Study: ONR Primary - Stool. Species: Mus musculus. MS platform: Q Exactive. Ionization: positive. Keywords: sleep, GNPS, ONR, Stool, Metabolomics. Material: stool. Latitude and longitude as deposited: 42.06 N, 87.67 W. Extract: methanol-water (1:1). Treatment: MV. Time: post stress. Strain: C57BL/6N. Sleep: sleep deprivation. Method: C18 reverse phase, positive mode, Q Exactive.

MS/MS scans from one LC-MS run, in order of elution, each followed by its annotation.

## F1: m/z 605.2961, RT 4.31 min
124.0760: 18 (C7H10NO+)
148.0759: 11 (C9H10NO+)
180.1017: 100 (C10H14NO2+)
285.1232: 9 (C16H17N2O3+)
297.1226: 10 (C17H17N2O3+)
301.1535: 33 (C17H21N2O3+)
303.1330: 11 (C16H19N2O4+)
303.1697: 33 (C17H23N2O3+)
311.1383: 14 (C18H19N2O3+)
313.1537: 14 (C18H21N2O3+)
337.1179: 13 (C19H17N2O4+)
339.1339: 10 (C19H19N2O4+)
436.2231: 17 (C25H30N3O4+)
462.2010: 10 (C26H28N3O5+)
Interpretation: Likely formula C33H40N4O7 ([M+H]+, ion C33H41N4O7+). Class: Tetrapyrroles and derivatives.

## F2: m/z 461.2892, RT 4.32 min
95.0857: 8 (C7H11+)
126.0219: 25
145.1009: 8 (C11H13+)
159.1166: 8 (C12H15+)
171.1162: 10 (C13H15+)
209.1326: 12 (C16H17+)
211.1485: 10 (C16H19+)
227.1424: 9 (C16H19O+)
253.1947: 62 (C19H25+)
271.2052: 100 (C19H27O+)
289.2154: 9 (C19H29O2+)
319.2419: 12 (C24H31+)
337.2515: 16 (C24H33O+)
461.2922: 20 (precursor)
Interpretation: Level 4: C27H41O6+.

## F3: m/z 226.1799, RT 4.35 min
67.0546: 15 (C5H7+)
69.0701: 22 (C5H9+)
81.0701: 29 (C6H9+)
83.0858: 36 (C6H11+)
93.0700: 17 (C7H9+)
95.0855: 32 (C7H11+)
97.0648: 16 (C6H9O+)
97.1011: 20 (C7H13+)
107.0856: 30 (C8H11+)
121.1015: 27 (C9H13+)
163.1483: 30 (C12H19+)
180.1747: 90 (C12H22N+)
181.1587: 16 (C12H21O+)
226.1815: 100 (precursor)
Interpretation: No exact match. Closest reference: FA 13:1;O2 ([M+H-H2O]+ 227.1642), shifted by -0.9840 (+HN -O). Ion formula C13H24NO2+. The link is tentative.

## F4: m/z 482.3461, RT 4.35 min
81.0699: 11 (C6H9+)
84.0811: 9
93.0698: 10 (C7H9+)
95.0854: 9 (C7H11+)
107.0858: 10 (C8H11+)
133.1006: 10 (C10H13+)
145.1013: 9 (C11H13+)
147.1166: 9 (C11H15+)
157.1010: 11 (C12H13+)
159.1167: 27 (C12H15+)
199.1481: 9 (C15H19+)
411.2896: 26 (C27H39O3+)
429.3004: 100 (C27H41O4+)
463.2712: 9
Interpretation: The ion is C27H48NO6+. Class: Steroids and steroid derivatives.

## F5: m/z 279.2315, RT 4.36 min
67.0546: 61 (C5H7+)
69.0702: 25 (C5H9+)
81.0700: 100 (C6H9+)
93.0699: 28 (C7H9+)
95.0855: 98 (C7H11+)
107.0855: 25 (C8H11+)
109.1012: 55 (C8H13+)
121.1012: 28 (C9H13+)
123.1168: 28 (C9H15+)
133.1011: 17 (C10H13+)
135.1167: 25 (C10H15+)
147.1169: 17 (C11H15+)
261.2209: 39 (C18H29O+)
279.2317: 98 (precursor)
Interpretation: The ion is C18H31O2+. Class: Fatty Acyls.

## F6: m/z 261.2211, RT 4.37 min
81.0700: 24 (C6H9+)
93.0700: 34 (C7H9+)
95.0854: 28 (C7H11+)
105.0699: 21 (C8H9+)
107.0856: 30 (C8H11+)
119.0859: 25 (C9H11+)
121.1012: 24 (C9H13+)
131.0856: 20 (C10H11+)
133.1012: 36 (C10H13+)
135.1171: 30 (C10H15+)
147.1167: 31 (C11H15+)
159.1169: 20 (C12H15+)
243.2107: 21 (C18H27+)
261.2213: 100 (precursor)
Interpretation: The ion is C18H29O+.

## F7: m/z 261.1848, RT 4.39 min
81.0701: 24 (C6H9+)
93.0698: 19 (C7H9+)
95.0856: 32 (C7H11+)
105.0698: 29 (C8H9+)
107.0856: 24 (C8H11+)
119.0852: 34 (C9H11+)
133.1011: 47 (C10H13+)
147.1165: 27 (C11H15+)
159.1171: 19 (C12H15+)
161.1324: 22 (C12H17+)
201.1632: 30 (C15H21+)
214.2165: 45
225.1646: 25 (C17H21+)
261.1849: 100 (precursor)
Interpretation: The ion is C17H25O2+.

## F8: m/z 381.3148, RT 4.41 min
81.0701: 18 (C6H9+)
95.0855: 15 (C7H11+)
107.0853: 14 (C8H11+)
109.1012: 27 (C8H13+)
121.1010: 12 (C9H13+)
133.1012: 13 (C10H13+)
145.1008: 19 (C11H13+)
147.1170: 11 (C11H15+)
159.1172: 18 (C12H15+)
173.1326: 10 (C13H17+)
213.1640: 12 (C16H21+)
227.1793: 13 (C17H23+)
363.3042: 12 (C27H39+)
381.3149: 100 (precursor)
Interpretation: The ion is C27H41O+. Class: Steroids and steroid derivatives.

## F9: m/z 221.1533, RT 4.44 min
81.0699: 18 (C6H9+)
93.0699: 24 (C7H9+)
95.0855: 20 (C7H11+)
105.0699: 22 (C8H9+)
107.0856: 24 (C8H11+)
119.0856: 41 (C9H11+)
121.1012: 17 (C9H13+)
133.1016: 25 (C10H13+)
147.1167: 21 (C11H15+)
161.1323: 31 (C12H17+)
175.1481: 100 (C13H19+)
193.1585: 15 (C13H21O+)
203.1435: 14 (C14H19O+)
221.1523: 51 (precursor)
Interpretation: The ion is C14H21O2+.

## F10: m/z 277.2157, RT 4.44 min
67.0546: 23 (C5H7+)
69.0702: 14 (C5H9+)
79.0544: 28 (C6H7+)
81.0700: 28 (C6H9+)
93.0699: 58 (C7H9+)
95.0856: 25 (C7H11+)
107.0855: 36 (C8H11+)
119.0855: 16 (C9H11+)
121.1011: 34 (C9H13+)
133.1009: 12 (C10H13+)
135.1167: 34 (C10H15+)
147.1166: 14 (C11H15+)
149.1324: 27 (C11H17+)
277.2160: 100 (precursor)
Interpretation: The ion is C18H29O2+.

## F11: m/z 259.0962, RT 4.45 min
91.0544: 2
93.0699: 3
119.0492: 4 (C8H7O+)
121.0647: 52 (C8H9O+ (*C(C)c1ccc(O)cc1))
122.0683: 2
137.0597: 13 (C8H9O2+)
147.0447: 2
149.0597: 100 (C9H9O2+ (*C(=O)C(C)c1ccc(O)cc1))
150.0633: 3
159.1169: 1
165.0546: 21 (C9H9O3+ (*C(C)C(=O)c1ccc(O)cc1O))
213.0911: 7 (C14H13O2+)
241.0857: 4
259.0958: 7 (precursor)
Interpretation: Best structure, with high confidence: O-Desmethylangolensin, CC(C(=O)c1ccc(O)cc1O)c1ccc(O)cc1 (C15H14O4, [M+H]+). Class: Stilbenes.
Possible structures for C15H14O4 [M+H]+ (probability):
97% O-Desmethylangolensin, CC(C(=O)c1ccc(O)cc1O)c1ccc(O)cc1
3% none of these

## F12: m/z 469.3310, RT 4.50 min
81.0700: 71 (C6H9+)
95.0856: 74 (C7H11+)
105.0698: 58 (C8H9+)
107.0854: 53 (C8H11+)
119.0855: 72 (C9H11+)
121.1011: 57 (C9H13+)
145.1011: 64 (C11H13+)
147.1168: 68 (C11H15+)
159.1166: 76 (C12H15+)
161.1323: 64 (C12H17+)
173.1324: 83 (C13H17+)
175.1480: 100 (C13H19+)
187.1478: 52 (C14H19+)
199.1480: 55 (C15H19+)
Interpretation: Formula only (level 4): ion C30H45O4+; adduct uncertain.

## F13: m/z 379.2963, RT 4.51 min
67.0546: 14 (C5H7+)
72.0810: 46 (C4H10N+)
81.0700: 21 (C6H9+)
93.0699: 13 (C7H9+)
95.0854: 25 (C7H11+)
107.0857: 15 (C8H11+)
109.1012: 20 (C8H13+)
131.0858: 8 (C10H11+)
145.1013: 8 (C11H13+)
344.2607: 13
361.2015: 13
361.2859: 14 (C22H37N2O2+)
362.2700: 19 (C22H36NO3+)
379.2957: 100 (precursor)
Interpretation: The ion is C22H39N2O3+.

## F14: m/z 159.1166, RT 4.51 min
67.0545: 2 (C5H7+)
79.0544: 1 (C6H7+)
81.0700: 1 (C6H9+)
91.0541: 2 (C7H7+)
105.0699: 7 (C8H9+)
117.0698: 11 (C9H9+)
119.0855: 3 (C9H11+)
129.0698: 3 (C10H9+)
130.0782: 2
131.0855: 19 (C10H11+)
143.0858: 1 (C11H11+)
144.0933: 11 (C11H12+•)
157.1011: 2
159.1168: 100 (precursor)
Interpretation: The ion is C12H15+.

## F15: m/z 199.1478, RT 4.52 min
74.0966: 7
91.0542: 3 (C7H7+)
93.0699: 2 (C7H9+)
105.0698: 4 (C8H9+)
117.0694: 2 (C9H9+)
119.0854: 3 (C9H11+)
129.0702: 3 (C10H9+)
131.0851: 3 (C10H11+)
143.0855: 20 (C11H11+)
145.1009: 2 (C11H13+)
157.1012: 24 (C12H13+)
171.1167: 6 (C13H15+)
184.1250: 3 (C14H16+•)
199.1480: 100 (precursor)
Interpretation: The ion is C15H19+.

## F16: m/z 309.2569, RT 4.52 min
81.0700: 15 (C6H9+)
93.0700: 7 (C7H9+)
95.0855: 9 (C7H11+)
107.0855: 8 (C8H11+)
109.0648: 6
109.1011: 11 (C8H13+)
147.1169: 8 (C11H15+)
159.1169: 12 (C12H15+)
161.1326: 13 (C12H17+)
199.1481: 14 (C15H19+)
201.1632: 7 (C15H21+)
213.1638: 9 (C16H21+)
291.1916: 6
309.2567: 100 (precursor)
Interpretation: The ion is C23H33+. Another ion of the same compound would help confirm this.

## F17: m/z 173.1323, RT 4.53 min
67.0546: 3 (C5H7+)
81.0699: 3 (C6H9+)
91.0541: 3 (C7H7+)
93.0701: 3 (C7H9+)
105.0700: 4 (C8H9+)
117.0698: 15 (C9H9+)
119.0854: 4 (C9H11+)
131.0855: 34 (C10H11+)
143.0855: 3 (C11H11+)
144.0936: 3
145.0650: 5
145.1011: 20 (C11H13+)
158.1091: 12 (C12H14+•)
173.1324: 100 (precursor)
Interpretation: The ion is C13H17+.

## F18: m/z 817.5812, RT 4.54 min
81.0700: 4
135.1165: 4 (C10H15+)
145.1013: 4
147.1168: 10 (C11H15+)
149.1320: 3
159.1169: 18 (C12H15+)
161.1325: 10 (C12H17+)
173.1314: 6 (C13H17+)
207.1371: 3
319.2424: 4 (C24H31+)
337.2521: 15 (C24H33O+)
355.2632: 100 (C24H35O2+)
356.2675: 9
373.2737: 42 (C24H37O3+)
Interpretation: The ion is C48H81O10+. Class: Steroids and steroid derivatives.
Possible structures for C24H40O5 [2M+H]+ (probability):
30% Muricholic acid, CC(CCC(=O)O)C1CCC2C3C(O)C(O)C4CC(O)CCC4(C)C3CCC12C
70% none of these

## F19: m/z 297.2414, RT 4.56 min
67.0545: 40 (C5H7+)
81.0700: 48 (C6H9+)
85.1012: 80 (C6H13+)
93.0702: 24 (C7H9+)
95.0855: 53 (C7H11+)
107.0858: 25 (C8H11+)
113.0960: 100 (C7H13O+)
121.1015: 21 (C9H13+)
133.1012: 51 (C10H13+)
145.1014: 32 (C11H13+)
149.1326: 43 (C11H17+)
236.1566: 22
251.1799: 23
279.2317: 58 (C18H31O2+)
Interpretation: The ion is C18H33O3+.

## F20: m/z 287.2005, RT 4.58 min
93.0699: 11 (C7H9+)
95.0853: 12 (C7H11+)
107.0857: 11 (C8H11+)
131.0854: 13 (C10H11+)
145.1008: 12 (C11H13+)
157.1014: 8 (C12H13+)
159.1170: 9 (C12H15+)
175.0757: 8 (C11H11O2+)
185.1329: 11 (C14H17+)
205.1233: 9
241.1953: 22 (C18H25+)
251.1786: 9 (C19H23+)
269.1896: 12 (C19H25O+)
287.2004: 100 (precursor)
Interpretation: The ion is C19H27O2+.

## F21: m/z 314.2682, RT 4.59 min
60.0448: 100 (C2H6NO+)
67.0545: 9 (C5H7+)
72.0446: 11 (C3H6NO+)
81.0700: 9 (C6H9+)
83.0855: 7 (C6H11+)
93.0697: 7 (C7H9+)
95.0855: 9 (C7H11+)
119.0859: 11 (C9H11+)
121.1008: 8 (C9H13+)
133.1012: 8 (C10H13+)
142.1589: 9 (C9H20N+)
278.2474: 9 (C18H32NO+)
296.2578: 13 (C18H34NO2+)
314.2677: 37 (precursor)
Interpretation: The ion is C18H36NO3+.
Possible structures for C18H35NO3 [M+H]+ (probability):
6% 12-[5-hydroxy-6-(hydroxymethyl)piperidin-2-yl]dodecan-2-one, CC(=O)CCCCCCCCCCC1CCC(O)C(CO)N1
5% Prosopinine, CCC(=O)CCCCCCCCCC1CCC(O)C(CO)N1
4% 12-[5-hydroxy-6-(hydroxymethyl)piperidin-2-yl]dodecan-6-one, CCCCCC(=O)CCCCCCC1CCC(O)C(CO)N1
85% none of these

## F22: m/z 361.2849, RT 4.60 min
67.0545: 20 (C5H7+)
69.0702: 13 (C5H9+)
72.0810: 60 (C4H10N+)
81.0698: 26 (C6H9+)
95.0855: 20 (C7H11+)
119.0856: 13 (C9H11+)
133.1012: 12 (C10H13+)
147.0805: 15 (C10H11O+)
163.0754: 13 (C10H11O2+)
175.0752: 19 (C11H11O2+)
273.1851: 15 (C18H25O2+)
290.2111: 13 (C18H28NO2+)
344.2582: 54 (C22H34NO2+)
361.2864: 100 (precursor)
Interpretation: The ion is C22H37N2O2+.

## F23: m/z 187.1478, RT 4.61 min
81.0701: 10 (C6H9+)
83.0858: 10 (C6H11+)
88.0216: 26
95.0856: 5 (C7H11+)
105.0700: 12 (C8H9+)
117.0695: 6 (C9H9+)
123.0807: 12
131.0855: 31 (C10H11+)
133.1007: 4 (C10H13+)
144.0892: 4
145.1010: 62 (C11H13+)
146.0603: 4
159.1171: 25 (C12H15+)
187.1479: 100 (precursor)
Interpretation: The ion is C14H19+.

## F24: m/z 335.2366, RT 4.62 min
95.0853: 11 (C7H11+)
119.0854: 8 (C9H11+)
157.1013: 8 (C12H13+)
183.1167: 11 (C14H15+)
199.1478: 8 (C15H19+)
209.1323: 89 (C16H17+)
211.1470: 8
223.1481: 9 (C17H19+)
227.1430: 52 (C16H19O+)
235.1480: 19 (C18H19+)
253.1584: 24 (C18H21O+)
291.2105: 9 (C22H27+)
317.2262: 57 (C24H29+)
335.2372: 100 (precursor)
Interpretation: Tentative composition C24H31O+.

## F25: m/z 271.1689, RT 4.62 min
81.0700: 11 (C6H9+)
95.0854: 15 (C7H11+)
143.0854: 92 (C11H11+)
145.1013: 15 (C11H13+)
157.1012: 13 (C12H13+)
159.1164: 12 (C12H15+)
169.1008: 14 (C13H13+)
170.1087: 20 (C13H14+•)
171.1168: 19 (C13H15+)
193.1012: 17 (C15H13+)
209.1321: 12 (C16H17+)
235.1480: 100 (C18H19+)
253.1585: 31 (C18H21O+)
253.1946: 27
Interpretation: The ion is C18H23O2+.

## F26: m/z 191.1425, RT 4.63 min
81.0700: 10 (C6H9+)
91.0541: 19 (C7H7+)
93.0703: 18 (C7H9+)
107.0856: 35 (C8H11+)
119.0856: 10 (C9H11+)
121.1011: 21 (C9H13+)
131.0853: 55 (C10H11+)
135.0804: 22 (C9H11O+)
135.1169: 10 (C10H15+)
145.1012: 32 (C11H13+)
147.1170: 11 (C11H15+)
163.0755: 11
173.1329: 47 (C13H17+)
191.1431: 100 (precursor)
Interpretation: The ion is C13H19O+.

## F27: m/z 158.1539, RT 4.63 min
57.0703: 11 (C4H9+)
97.0075: 1
102.0913: 44 (C5H12NO+)
103.0945: 1
116.1070: 1
117.0697: 1
117.9596: 1
125.0024: 1
129.0696: 1
131.0855: 2
142.0776: 1
158.1539: 100 (precursor)
Interpretation: Likely formula C9H19NO ([M+H]+, ion C9H20NO+).

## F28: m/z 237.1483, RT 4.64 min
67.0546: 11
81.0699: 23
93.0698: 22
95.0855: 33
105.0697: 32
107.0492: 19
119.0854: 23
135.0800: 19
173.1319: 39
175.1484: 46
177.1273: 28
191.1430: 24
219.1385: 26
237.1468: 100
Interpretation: Not annotated.

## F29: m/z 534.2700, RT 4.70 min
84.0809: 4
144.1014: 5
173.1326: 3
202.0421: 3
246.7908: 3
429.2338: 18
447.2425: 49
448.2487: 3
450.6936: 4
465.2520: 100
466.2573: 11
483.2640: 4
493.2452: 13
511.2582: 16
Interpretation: Unknown.

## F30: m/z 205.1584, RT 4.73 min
81.0699: 34 (C6H9+)
93.0698: 36 (C7H9+)
95.0854: 31 (C7H11+)
105.0698: 81 (C8H9+)
107.0853: 46 (C8H11+)
119.0854: 50 (C9H11+)
121.1009: 40 (C9H13+)
131.0856: 61 (C10H11+)
133.1011: 38 (C10H13+)
145.1010: 93 (C11H13+)
147.1169: 31 (C11H15+)
159.1169: 68 (C12H15+)
187.1479: 82 (C14H19+)
205.1586: 100 (precursor)
Interpretation: The ion is C14H21O+.
